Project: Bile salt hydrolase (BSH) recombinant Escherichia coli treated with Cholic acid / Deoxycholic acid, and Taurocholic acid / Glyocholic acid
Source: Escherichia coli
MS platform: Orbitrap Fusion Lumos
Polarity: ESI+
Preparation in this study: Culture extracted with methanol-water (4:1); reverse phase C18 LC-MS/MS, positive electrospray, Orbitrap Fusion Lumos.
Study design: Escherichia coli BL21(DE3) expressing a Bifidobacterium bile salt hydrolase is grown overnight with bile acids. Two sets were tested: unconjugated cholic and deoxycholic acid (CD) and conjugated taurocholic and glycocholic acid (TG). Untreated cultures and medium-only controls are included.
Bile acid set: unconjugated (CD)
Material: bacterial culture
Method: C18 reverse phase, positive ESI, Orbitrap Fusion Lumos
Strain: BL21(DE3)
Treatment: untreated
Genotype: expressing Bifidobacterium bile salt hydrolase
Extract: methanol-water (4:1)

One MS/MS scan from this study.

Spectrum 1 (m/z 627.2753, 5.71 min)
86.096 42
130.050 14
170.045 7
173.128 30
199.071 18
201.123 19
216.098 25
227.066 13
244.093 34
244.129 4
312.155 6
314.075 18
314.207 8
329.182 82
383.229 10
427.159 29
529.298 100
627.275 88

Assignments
1 (627.2753): C23H44N6O12P+; most likely C23H43N6O12P as [M+H]+. No structure assigned. Estimated probability 0.98.
Annotated peaks: 86.096 C5H12N+; 130.050 C5H8NO3+; 170.045 C7H8NO4+; 173.128 C8H17N2O2+; 199.071 C8H11N2O4+; 201.123 C9H17N2O3+; 216.098 C8H14N3O4+; 227.066 C9H11N2O5+; 244.093 C9H14N3O5+; 244.129 C10H18N3O4+; 312.155 C14H22N3O5+; 314.075 C8H17N3O8P+; 314.207 C15H28N3O4+; 329.182 C14H25N4O5+; 383.229 C18H31N4O5+; 529.298 C23H41N6O8+; 627.275 C23H44N6O12P+ precursor
